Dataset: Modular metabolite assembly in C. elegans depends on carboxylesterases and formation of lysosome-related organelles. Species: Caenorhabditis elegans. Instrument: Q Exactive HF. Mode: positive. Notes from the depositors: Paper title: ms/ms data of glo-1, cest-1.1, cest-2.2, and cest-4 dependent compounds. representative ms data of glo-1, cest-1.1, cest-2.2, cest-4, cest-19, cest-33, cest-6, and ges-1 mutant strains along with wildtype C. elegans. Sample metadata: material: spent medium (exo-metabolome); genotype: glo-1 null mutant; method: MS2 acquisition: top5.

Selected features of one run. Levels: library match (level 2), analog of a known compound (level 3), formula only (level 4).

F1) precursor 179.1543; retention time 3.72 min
strong (>30%): 179.154 [C11H19N2+ precursor]
medium (5-30%): 111.092 [C6H11N2+]
weak (<5%): 162.129 [C11H16N+] 155.975 151.087 151.050 137.108 [C8H13N2+] 124.100 86.097 [C5H12N+] 84.081 [C5H10N+] 72.081 69.071 [C5H9+]
What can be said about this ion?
Composition C11H19N2+; not identified further. (p = 0.98)

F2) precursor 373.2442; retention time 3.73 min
strong (>30%): 373.245 [C17H33N4O5+ precursor] 243.134 [C11H19N2O4+] 100.076 [C5H10NO+]
medium (5-30%): 356.219 [C17H30N3O5+] 355.234 [C17H31N4O4+] 268.202 225.123 201.124 [C9H17N2O3+] 188.176 [C9H22N3O+] 171.149 [C9H19N2O+] 169.134 [C9H17N2O+] 114.092 [C6H12NO+] 112.076 [C6H10NO+]
weak (<5%): 144.066
What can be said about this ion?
C17H33N4O5+; most likely C17H32N4O5 as [M+H]+. No structure assigned. (p = 0.99).
Possible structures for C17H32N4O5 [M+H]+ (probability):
- 0.11 CC(=O)NCCCCNCCCNC(=O)CCCC(NC(C)=O)C(=O)O (in silico)
- 0.89 something else

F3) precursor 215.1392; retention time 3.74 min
strong (>30%): 112.112 [C7H14N+] 102.055 [C4H8NO2+] 86.097 [C5H12N+]
medium (5-30%): 215.140 [C10H19N2O3+ precursor] 197.130 [C10H17N2O2+] 197.038 159.077 [C6H11N2O3+] 143.118 [C7H15N2O+] 84.082 [C5H10N+] 56.050 [C3H6N+]
weak (<5%): 126.092 [C7H12NO+] 114.092 100.076 [C5H10NO+] 69.071 [C5H9+]
Which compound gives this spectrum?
C10H19N2O3+; most likely C10H18N2O3 as [M+H]+. No structure assigned. Class: Carboxylic acids and derivatives. (p = 0.85)

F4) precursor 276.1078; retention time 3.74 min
strong (>30%): 138.055 [C7H8NO2+]
medium (5-30%): 168.066 [C8H10NO3+] 144.066 [C6H10NO3+] 126.055 [C6H8NO2+] 98.060 [C5H8NO+] 84.045 [C4H6NO+]
weak (<5%): 186.076 109.029 96.045
Best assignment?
Composition C11H18NO7+; not identified further. Class: Organooxygen compounds. (p = 1.00)

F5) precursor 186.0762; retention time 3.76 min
strong (>30%): 144.066 [C6H10NO3+] 138.055 [C7H8NO2+]
medium (5-30%): 186.077 [C8H12NO4+ precursor] 168.066 [C8H10NO3+] 126.055 [C6H8NO2+] 98.060 [C5H8NO+] 96.045 [C5H6NO+]
weak (<5%): 127.039 109.029 [C6H5O2+] 97.029 84.045 81.034
Annotation?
Composition C8H12NO4+; not identified further. Class: Organooxygen compounds. (p = 1.00).
Possible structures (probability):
- 0.30 N-acetylglucosamine, CC(=O)NC1C(O)OC(CO)C(O)C1O as [M+H-2H2O]+
- 0.13 N-Acetyl-D-Mannosamine, CC(=O)NC(C=O)C(O)C(O)C(O)CO as [M+H-2H2O]+
- 0.09 CC(=O)NC1C2OCC(O2)C(O)C1O as [M+H-H2O]+
- 0.08 2-Acetamidoglucal, CC(=O)NC1=COC(CO)C(O)C1O as [M+H-H2O]+
- 0.06 CC(=O)NC1=CC(O)C(CO)OC1O as [M+H-H2O]+
- 0.34 something else

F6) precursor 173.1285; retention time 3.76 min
strong (>30%): 131.118 [C6H15N2O+] 114.092 [C6H12NO+ (piece *CCCCNC(C)=O)]
medium (5-30%): 173.128 [C8H17N2O2+ precursor] 156.138 113.108 [C6H13N2+] 86.097 [C5H12N+] 72.081 [C4H10N+]
What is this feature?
Putatively N-(4-acetamidobutyl)acetamide (C8H16N2O2, [M+H]+): CC(=O)NCCCCNC(C)=O. Belongs to Organic acids and derivatives / Carboxylic acids and derivatives.

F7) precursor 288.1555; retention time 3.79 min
strong (>30%): 189.124 [C8H17N2O3+] 129.103 [C6H13N2O+] 84.081 [C5H10N+]
medium (5-30%): 246.145 [C10H20N3O4+] 228.137 171.113 [C8H15N2O2+] 158.118 [C8H16NO2+] 147.113 [C6H15N2O2+] 141.102 [C7H13N2O+] 130.087 [C6H12NO2+] 100.076 [C5H10NO+] 100.040 [C4H6NO2+] 86.097 [C5H12N+] 72.081 [C4H10N+]
Annotation?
C12H22N3O5+; most likely C12H21N3O5 as [M+H]+. No structure assigned. (p = 0.96).
Possible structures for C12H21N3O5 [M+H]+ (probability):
- 0.15 CC(=O)NCC(=O)NCCCCC(NC(C)=O)C(=O)O (in silico)
- 0.04 CC(=O)NCCCCC(NC(=O)CNC(C)=O)C(=O)O (in silico)
- 0.81 something else

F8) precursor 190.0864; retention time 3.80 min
strong (>30%): 190.086 [C11H12NO2+ precursor] 172.076 [C11H10NO+] 144.081 [C10H10N+] 130.065 [C9H8N+] 118.065 [C8H8N+]
medium (5-30%): 160.075 [C10H10NO+] 86.097 73.029 [C3H5O2+]
weak (<5%): 132.081
Which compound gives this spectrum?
C11H12NO2+; most likely C11H11NO2 as [M+H]+. No structure assigned. Class: Indoles and derivatives. (p = 0.90).
Possible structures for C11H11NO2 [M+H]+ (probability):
- 0.13 2-hydroxy-3-(1H-indol-3-yl)propanal, O=CC(O)Cc1c[nH]c2ccccc12
- 0.05 2-hydroxy-3-(1H-indol-2-yl)propanal, O=CC(O)Cc1cc2ccccc2[nH]1
- 0.82 something else

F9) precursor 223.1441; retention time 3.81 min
strong (>30%): 223.144 [C12H19N2O2+ precursor] 205.098 149.108 [C9H13N2+] 141.066 [C6H9N2O2+]
medium (5-30%): 206.116 191.118 [C11H15N2O+] 163.123 [C10H15N2+] 155.082 [C7H11N2O2+] 114.092 [C6H12NO+] 86.097 [C5H12N+] 84.081 [C5H10N+] 72.081 [C4H10N+] 70.066 [C4H8N+] 69.071 [C5H9+]
Which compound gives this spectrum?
Composition C12H19N2O2+; not identified further. (p = 0.94)

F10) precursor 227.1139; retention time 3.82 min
strong (>30%): 168.077 [C7H10N3O2+] 114.092 [C6H12NO+]
medium (5-30%): 227.114 [C9H15N4O3+ precursor] 185.104 [C7H13N4O2+] 72.082 [C4H10N+] 72.045 [C3H6NO+]
Annotation?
C9H15N4O3+; most likely C9H14N4O3 as [M+H]+. No structure assigned. (p = 0.94)

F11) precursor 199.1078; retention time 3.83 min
strong (>30%): 199.108 [C9H15N2O3+ precursor] 181.097 [C9H13N2O2+] 163.087 [C9H11N2O+] 121.076 [C7H9N2+]
medium (5-30%): 151.087 [C8H11N2O+] 145.076 [C9H9N2+] 137.071 [C7H9N2O+] 135.092 [C8H11N2+] 133.076 [C8H9N2+] 109.076 [C6H9N2+]
weak (<5%): 61.029 [C2H5O2+]
Identity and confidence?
C9H15N2O3+; most likely C9H14N2O3 as [M+H]+. No structure assigned. Class: Diazines. (p = 0.99).
Possible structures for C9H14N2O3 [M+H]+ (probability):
- 0.14 2-Methyl-3-(2',3',4'-trihydroxybutyl)pyrazine, Cc1nccnc1CC(O)C(O)CO
- 0.14 4-(6-methylpyrazin-2-yl)butane-1,2,3-triol, Cc1cncc(CC(O)C(O)CO)n1
- 0.72 something else

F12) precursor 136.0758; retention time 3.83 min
strong (>30%): 136.076 [C8H10NO+ precursor] 119.049 [C8H7O+] 91.055 [C7H7+]
weak (<5%): 118.065 [C8H8N+]
Which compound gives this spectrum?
Composition C8H10NO+; not identified further. (p = 1.00)

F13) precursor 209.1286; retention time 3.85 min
strong (>30%): 209.129 [C11H17N2O2+ precursor]
medium (5-30%): 191.118 [C11H15N2O+] 149.108 [C9H13N2+] 125.108 [C7H13N2+] 113.108 [C6H13N2+] 86.097 [C5H12N+] 70.066 [C4H8N+] 69.071 [C5H9+]
weak (<5%): 191.081 181.097 [C9H13N2O2+] 167.081 141.066 [C6H9N2O2+] 84.081 [C5H10N+] 72.081 [C4H10N+]
What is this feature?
Ion formula probably C11H17N2O2+. (p = 0.83)

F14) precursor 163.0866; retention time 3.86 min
strong (>30%): 163.087 [C9H11N2O+ precursor]
medium (5-30%): 145.076 [C9H9N2+] 135.092 [C8H11N2+] 133.076 [C8H9N2+] 109.076 [C6H9N2+] 86.097
weak (<5%): 125.071 [C6H9N2O+] 121.077 [C7H9N2+] 101.060 95.061 [C5H7N2+] 84.081 72.081 70.066 [C4H8N+] 69.071 [C5H9+]
Identity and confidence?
Composition C9H11N2O+; not identified further. Possibly formed in the source. (p = 0.99) May be an in-source fragment of F11.

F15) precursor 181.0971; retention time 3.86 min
strong (>30%): 181.097 [C9H13N2O2+ precursor] 163.087 [C9H11N2O+]
medium (5-30%): 135.092 [C8H11N2+] 121.076 [C7H9N2+]
weak (<5%): 167.082 [C8H11N2O2+] 164.034 153.139 145.076 [C9H9N2+] 137.071 [C7H9N2O+] 133.076 [C8H9N2+] 125.071 [C6H9N2O+] 86.097 84.081 [C5H10N+] 70.066 [C4H8N+]
What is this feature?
Composition C9H13N2O2+; not identified further. (p = 1.00)

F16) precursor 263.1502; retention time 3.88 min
strong (>30%): 263.151 [C13H19N4O2+ precursor]
medium (5-30%): 194.093 [C9H12N3O2+] 138.103 [C7H12N3+] 100.076 [C5H10NO+] 86.097 [C5H12N+] 84.081 [C5H10N+]
weak (<5%): 246.124 235.156 [C12H19N4O+] 190.135 [C11H16N3+] 181.061 150.103 [C8H12N3+] 114.092 [C6H12NO+] 72.081 [C4H10N+] 70.066 [C4H8N+]
Which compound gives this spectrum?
Ion formula probably C13H19N4O2+. (p = 0.85)

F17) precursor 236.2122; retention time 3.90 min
strong (>30%): 236.212 [C14H26N3+ precursor]
medium (5-30%): 151.123 [C9H15N2+] 86.097 [C5H12N+]
Identity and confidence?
Composition C14H26N3+; not identified further. (p = 0.99)

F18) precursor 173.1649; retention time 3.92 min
strong (>30%): 173.165 [C9H21N2O+ precursor] 156.138 [C9H18NO+] 86.097 [C5H12N+]
medium (5-30%): 131.118 [C6H15N2O+] 114.092 [C6H12NO+] 103.123 [C5H15N2+] 100.076 [C5H10NO+] 73.077 [C3H9N2+] 71.050 [C4H7O+]
Identity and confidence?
C9H21N2O+; most likely C9H20N2O as [M+H]+. No structure assigned. (p = 0.98).
Possible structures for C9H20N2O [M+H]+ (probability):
- 0.11 N-(5-aminopentyl)butanamide, CCCC(=O)NCCCCCN (in silico)
- 0.05 N-(5-aminopentyl)-2-methylpropanamide, CC(C)C(=O)NCCCCCN
- 0.84 something else

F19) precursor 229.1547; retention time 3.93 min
strong (>30%): 229.155 [C11H21N2O3+ precursor] 212.128 [C11H18NO3+] 156.066 [C7H10NO3+]
medium (5-30%): 86.097 [C5H12N+]
weak (<5%): 197.147 197.128 144.066 [C6H10NO3+] 98.097 70.066 [C4H8N+]
Best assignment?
Composition C11H21N2O3+; not identified further. (p = 0.95).
Possible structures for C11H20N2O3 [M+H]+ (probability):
- 0.08 NCCCCCNC(=O)CC=CCC(=O)O (in silico)
- 0.06 NCCCCCN1CC(C(=O)O)CCC1=O (in silico)
- 0.86 something else

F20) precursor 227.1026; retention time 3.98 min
strong (>30%): 209.092 [C10H13N2O3+] 181.097 [C9H13N2O2+] 70.066 [C4H8N+]
medium (5-30%): 227.103 [C10H15N2O4+ precursor] 84.045 [C4H6NO+]
Best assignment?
Composition C10H15N2O4+; not identified further. Class: Carboxylic acids and derivatives. Possibly formed in the source. (p = 1.00)

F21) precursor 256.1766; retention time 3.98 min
strong (>30%): 256.177 [C11H22N5O2+ precursor] 197.129 [C10H17N2O2+]
medium (5-30%): 239.150 [C11H19N4O2+] 196.145 [C10H18N3O+] 169.134 [C9H17N2O+] 86.097 [C5H12N+] 84.081 [C5H10N+]
weak (<5%): 60.056
Which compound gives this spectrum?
C11H22N5O2+; most likely C11H21N5O2 as [M+H]+. No structure assigned. Class: Carboxylic acids and derivatives. (p = 0.97).
Possible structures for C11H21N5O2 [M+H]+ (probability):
- 0.18 CC(C)C1NC(=O)C(CCCNC(=N)N)NC1=O (in silico)
- 0.82 something else

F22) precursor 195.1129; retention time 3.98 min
strong (>30%): 195.113 [C10H15N2O2+ precursor] 177.102 [C10H13N2O+]
medium (5-30%): 139.087 [C7H11N2O+] 135.092 [C8H11N2+]
weak (<5%): 86.097 [C5H12N+] 57.071
What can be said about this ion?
C10H15N2O2+; most likely C10H14N2O2 as [M+H]+. No structure assigned. (p = 0.95).
Possible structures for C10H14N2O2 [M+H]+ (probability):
- 0.29 3-(4,5,6,7-tetrahydro-1H-indazol-3-yl)propanoic acid, O=C(O)CCc1n[nH]c2c1CCCC2
- 0.28 3-(4,5,6,7-tetrahydro-1H-benzimidazol-2-yl)propanoic acid, O=C(O)CCc1nc2c([nH]1)CCCC2
- 0.03 O=C(O)CCc1cn2c(n1)CCCC2
- 0.40 something else

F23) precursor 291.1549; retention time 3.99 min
strong (>30%): 245.150 [C11H21N2O4+] 146.081 [C6H12NO3+] 100.076 [C5H10NO+]
medium (5-30%): 273.145 [C12H21N2O5+] 227.139 [C11H19N2O3+] 201.124 [C9H17N2O3+] 144.102 [C7H14NO2+] 130.087 [C6H12NO2+] 128.071 [C6H10NO2+] 118.087 [C5H12NO2+] 116.071 [C5H10NO2+] 84.081 [C5H10N+] 72.081 [C4H10N+]
weak (<5%): 156.066 [C7H10NO3+]
What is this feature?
Composition C12H23N2O6+; not identified further. Class: Carboxylic acids and derivatives. (p = 1.00)

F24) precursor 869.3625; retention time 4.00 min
strong (>30%): 463.204 320.145 [C24H18N+] 191.103 [C7H15N2O4+]
medium (5-30%): 302.134 301.140 [C13H21N2O6+] 257.114 [C11H17N2O5+] 204.087 [C8H14NO5+] 186.077 [C8H12NO4+] 173.092 [C7H13N2O3+] 168.065 [C8H10NO3+] 144.066 [C6H10NO3+] 138.055 [C7H8NO2+] 128.071 [C6H10NO2+] 126.055 [C6H8NO2+]
Best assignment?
C34H57N6O20+; most likely C34H56N6O20 as [M+H]+. No structure assigned. Class: Saccharolipids. (p = 0.92).
Possible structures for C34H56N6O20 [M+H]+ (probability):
- 0.10 (NAG)(NAM)-Aem, CC(=O)NC1C(OC2C(CO)OC(O)C(NC(C)=O)C2OC(C)C(=O)NC(C)C(=O)NC(CCC(=O)NC(CCCC(N)C(=O)O)C(=O)O)C(=O)O)OC(CO)C(O)C1O
- 0.03 CC(=O)NC1C(OC2C(CO)OC(O)C(NC(C)=O)C2OC(C)C(=O)NC(C)C(=O)NC(CCC(=O)O)C(=O)NC(CCCC(N)C(=O)O)C(=O)O)OC(CO)C(O)C1O
- 0.87 something else

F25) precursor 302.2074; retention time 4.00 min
strong (>30%): 302.208 [C14H28N3O4+ precursor] 183.149 [C10H19N2O+] 103.123 [C5H15N2+] 86.097 [C5H12N+] 84.081 [C5H10N+]
medium (5-30%): 284.197 246.181 [C11H24N3O3+] 239.176 [C13H23N2O2+] 228.171 [C11H22N3O2+] 172.097 [C8H14NO3+] 166.123 [C10H16NO+] 158.093 [C6H12N3O2+] 144.066 [C6H10NO3+] 100.076 [C5H10NO+]
What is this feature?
C14H28N3O4+; most likely C14H27N3O4 as [M+H]+. No structure assigned. Class: Carboxylic acids and derivatives. (p = 0.95)

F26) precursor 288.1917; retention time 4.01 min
strong (>30%): 229.101 147.113 [C6H15N2O2+] 130.086 [C6H12NO2+] 129.102 [C6H13N2O+] 114.092 [C6H12NO+] 84.081 [C5H10N+]
medium (5-30%): 288.194 [C13H26N3O4+ precursor] 271.123 228.118 181.097 175.118 142.086 [C7H12NO2+] 86.097 [C5H12N+] 72.081 [C4H10N+]
What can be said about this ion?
C13H26N3O4+; most likely C13H25N3O4 as [M+H]+. No structure assigned. (p = 0.94)

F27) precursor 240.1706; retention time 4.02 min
strong (>30%): 240.171 [C12H22N3O2+ precursor] 114.092 [C6H12NO+]
medium (5-30%): 222.160 [C12H20N3O+] 163.123 [C10H15N2+] 127.087 [C6H11N2O+] 86.097 [C5H12N+] 72.081 [C4H10N+]
weak (<5%): 169.097 [C8H13N2O2+] 155.082 [C7H11N2O2+] 134.027 88.022 84.081 [C5H10N+] 72.045 [C3H6NO+] 70.066 [C4H8N+]
What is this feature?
Composition C12H22N3O2+; not identified further. (p = 0.99)

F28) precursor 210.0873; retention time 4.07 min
strong (>30%): 210.088 [C9H12N3O3+ precursor] 164.082 [C8H10N3O+] 114.092 [C6H12NO+]
medium (5-30%): 193.133 97.077 [C5H9N2+] 95.061 [C5H7N2+] 86.097 84.081 [C5H10N+] 72.081 70.066 [C4H8N+]
weak (<5%): 141.066 137.071 111.092 68.050
Annotation?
Composition C9H12N3O3+; not identified further. (p = 0.99)

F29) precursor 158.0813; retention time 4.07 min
strong (>30%): 158.081 [C7H12NO3+ precursor] 112.076 [C6H10NO+]
medium (5-30%): 84.045 [C4H6NO+]
weak (<5%): 130.086 [C6H12NO2+] 130.050
Which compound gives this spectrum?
Composition C7H12NO3+; not identified further. Class: Carboxylic acids and derivatives. (p = 1.00).
Possible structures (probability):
- 0.10 2-(ethylamino)pentanedioic acid, CCNC(CCC(=O)O)C(=O)O as [M+H-H2O]+
- 0.06 1-ethyl-5-oxopyrrolidine-2-carboxylic acid, CCN1C(=O)CCC1C(=O)O as [M+H]+
- 0.84 something else

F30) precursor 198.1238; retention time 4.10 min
strong (>30%): 198.124 [C9H16N3O2+ precursor] 113.035 [C4H5N2O2+]
medium (5-30%): 181.097 [C9H13N2O2+] 125.035 [C5H5N2O2+] 84.081 [C5H10N+] 69.071 [C5H9+]
Identity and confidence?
C9H16N3O2+; most likely C9H15N3O2 as [M+H]+. No structure assigned. (p = 0.86)

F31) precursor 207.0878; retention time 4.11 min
strong (>30%): 207.088 [C9H11N4O2+ precursor] 137.046 [C5H5N4O+] 71.050 [C4H7O+]
weak (<5%): 86.097
Annotation?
Composition C9H11N4O2+; not identified further. Class: Imidazopyrimidines. (p = 1.00)

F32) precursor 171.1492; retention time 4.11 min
strong (>30%): 171.149 [C9H19N2O+ precursor] 112.112 [C7H14N+]
medium (5-30%): 128.107 [C7H14NO+] 100.076 86.097 [C5H12N+] 84.081
weak (<5%): 129.139 [C7H17N2+] 72.045 [C3H6NO+] 69.071 [C5H9+]
Annotation?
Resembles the [M+H]+ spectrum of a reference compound (CCCNCCCCCNC(C)=O, m/z 187.1805); the precursor differs by -CH4. Likely C9H18N2O, observed as [M+H]+. The link is tentative.

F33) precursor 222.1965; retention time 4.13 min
strong (>30%): 222.197 [C13H24N3+ precursor] 151.123 [C9H15N2+] 72.081 [C4H10N+]
medium (5-30%): 112.112 [C7H14N+] 86.097 [C5H12N+]
weak (<5%): 176.082 138.055 137.107 [C8H13N2+] 84.081 [C5H10N+]
Identity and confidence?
Composition C13H24N3+; not identified further. (p = 0.95)
